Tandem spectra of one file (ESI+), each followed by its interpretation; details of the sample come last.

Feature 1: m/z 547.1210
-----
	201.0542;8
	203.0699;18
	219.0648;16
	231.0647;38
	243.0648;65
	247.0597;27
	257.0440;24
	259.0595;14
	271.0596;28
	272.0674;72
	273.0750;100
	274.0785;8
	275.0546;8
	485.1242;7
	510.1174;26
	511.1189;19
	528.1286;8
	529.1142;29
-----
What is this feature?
C29H23O11+; most likely C29H22O11 as [M+H]+. No structure assigned. (p = 0.91). Retention 5.8 min.
Annotated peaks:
275.0546 = C14H11O6+
273.0750 = C15H13O5+
272.0674 = C15H12O5+•
271.0596 = C15H11O5+
259.0595 = C14H11O5+
257.0440 = C14H9O5+
247.0597 = C13H11O5+
243.0648 = C14H11O4+
231.0647 = C13H11O4+
219.0648 = C12H11O4+
203.0699 = C12H11O3+
201.0542 = C12H9O3+

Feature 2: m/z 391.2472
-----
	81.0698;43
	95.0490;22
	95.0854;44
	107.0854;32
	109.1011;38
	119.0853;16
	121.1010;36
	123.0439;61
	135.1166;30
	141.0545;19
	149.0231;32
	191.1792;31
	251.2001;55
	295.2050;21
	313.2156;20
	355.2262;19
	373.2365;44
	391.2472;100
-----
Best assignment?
Ion formula C23H35O5+; adduct and structure open. Likely class: Prenol lipids. (p = 1.00). Retention 5.8 min.
Annotated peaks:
391.2472 = precursor
373.2365 = C23H33O4+ loss of H2O
355.2262 = C23H31O3+ loss of 2 H2O
313.2156 = C21H29O2+ loss of C2H6O3
295.2050 = C21H27O+ loss of C2H8O4
251.2001 = C16H27O2+
191.1792 = C14H23+
149.0231 = C8H5O3+
141.0545 = C7H9O3+
135.1166 = C10H15+
123.0439 = C7H7O2+
121.1010 = C9H13+
119.0853 = C9H11+
109.1011 = C8H13+
107.0854 = C8H11+
95.0854 = C7H11+
95.0490 = C6H7O+
81.0698 = C6H9+

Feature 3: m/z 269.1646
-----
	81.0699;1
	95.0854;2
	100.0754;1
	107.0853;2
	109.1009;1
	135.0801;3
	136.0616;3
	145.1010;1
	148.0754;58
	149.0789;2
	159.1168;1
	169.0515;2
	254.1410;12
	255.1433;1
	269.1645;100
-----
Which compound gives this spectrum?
[M+H]+ of C17H20N2O: Michler`s ketone, CN(C)c1ccc(C(=O)c2ccc(N(C)C)cc2)cc1. Likely class: Benzene and substituted derivatives. (p = 0.94). Retention 5.8 min.
Ranked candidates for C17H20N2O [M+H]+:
0.94 Michler`s ketone, CN(C)c1ccc(C(=O)c2ccc(N(C)C)cc2)cc1
0.06 something else
Annotated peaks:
269.1645 = precursor
254.1410 = C16H18N2O+•
148.0754 = C9H10NO+
135.0801 = C9H11O+

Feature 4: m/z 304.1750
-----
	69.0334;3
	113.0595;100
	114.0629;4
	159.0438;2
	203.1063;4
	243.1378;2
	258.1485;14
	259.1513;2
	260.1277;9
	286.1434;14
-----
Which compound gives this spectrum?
C14H26NO6+; most likely C14H22O6 as [M+NH4]+. No structure assigned. (p = 0.95). Retention 5.8 min.
Ranked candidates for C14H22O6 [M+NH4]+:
0.60 C=C(C)C(=O)OCCOCCOCCOC(=O)C(=C)C
0.40 something else
Annotated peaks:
113.0595 = C6H9O2+

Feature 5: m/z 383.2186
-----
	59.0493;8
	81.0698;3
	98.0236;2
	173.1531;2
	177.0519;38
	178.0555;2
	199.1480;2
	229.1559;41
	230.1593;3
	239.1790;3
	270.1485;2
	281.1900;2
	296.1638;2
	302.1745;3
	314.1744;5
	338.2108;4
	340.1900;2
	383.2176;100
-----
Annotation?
C22H32NaO4+; most likely C22H32O4 as [M+Na]+. No structure assigned. Likely class: Prenol lipids. (p = 0.91). Retention 5.8 min.
Annotated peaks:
383.2176 = precursor
281.1900 = C20H25O+
239.1790 = C18H23+
229.1559 = C14H22NaO+
199.1480 = C15H19+
177.0519 = C8H10NaO3+
173.1531 = C10H21O2+
81.0698 = C6H9+
59.0493 = C3H7O+

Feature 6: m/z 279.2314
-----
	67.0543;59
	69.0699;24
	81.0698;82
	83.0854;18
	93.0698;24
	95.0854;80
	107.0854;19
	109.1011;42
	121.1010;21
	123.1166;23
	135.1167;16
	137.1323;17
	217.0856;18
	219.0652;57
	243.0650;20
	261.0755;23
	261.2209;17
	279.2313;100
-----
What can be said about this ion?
Ion formula C18H31O2+; adduct and structure open. (p = 1.00). Retention 5.8 min.
Annotated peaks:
279.2313 = precursor
261.2209 = C18H29O+ loss of H2O
137.1323 = C10H17+
135.1167 = C10H15+
123.1166 = C9H15+
121.1010 = C9H13+
109.1011 = C8H13+
107.0854 = C8H11+
95.0854 = C7H11+
93.0698 = C7H9+
83.0854 = C6H11+
81.0698 = C6H9+
69.0699 = C5H9+
67.0543 = C5H7+

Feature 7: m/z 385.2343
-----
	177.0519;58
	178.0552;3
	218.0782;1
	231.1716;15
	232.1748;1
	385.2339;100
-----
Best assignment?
C22H34NaO4+; most likely C22H34O4 as [M+Na]+. No structure assigned. (p = 0.97). Retention 5.8 min.
Ranked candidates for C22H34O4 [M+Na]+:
0.07 Bicycloalternarene 5, COC1CCC(=O)C(CC2C(C(C)=CCC=C(C)C)CCC2(C)O)=C1O
0.05 Tricycloalternarene 11b, COC1CCC2=C(CC3C(C(C)CCCC(C)CO)=CCC3(C)O2)C1=O
0.03 Tricycloalternarene 11a, COC1CCC(=O)C2=C1OC1(C)CC=C(C(C)CCCC(C)CO)C1C2
0.85 something else
Annotated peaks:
385.2339 = precursor
231.1716 = C14H24NaO+
177.0519 = C8H10NaO3+

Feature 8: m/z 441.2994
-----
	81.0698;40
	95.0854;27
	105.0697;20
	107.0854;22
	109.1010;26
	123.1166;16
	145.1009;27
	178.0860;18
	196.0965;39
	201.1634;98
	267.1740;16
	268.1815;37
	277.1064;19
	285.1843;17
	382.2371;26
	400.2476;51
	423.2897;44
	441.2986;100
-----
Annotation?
Ion formula C28H41O4+; adduct and structure open. (p = 0.92). Retention 5.8 min.
Annotated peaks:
441.2986 = precursor
423.2897 = C28H39O3+ loss of H2O
285.1843 = C19H25O2+
268.1815 = C19H24O+•
267.1740 = C19H23O+
201.1634 = C15H21+
145.1009 = C11H13+
123.1166 = C9H15+
109.1010 = C8H13+
107.0854 = C8H11+
105.0697 = C8H9+
95.0854 = C7H11+
81.0698 = C6H9+

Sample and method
Species: Alternaria
MS platform: Q Exactive
Method: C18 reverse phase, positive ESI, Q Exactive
Material: fungal culture extract
Time: 3 weeks
Extract: ethyl acetate
Project: Chemical and Genetic Fungal Diversity
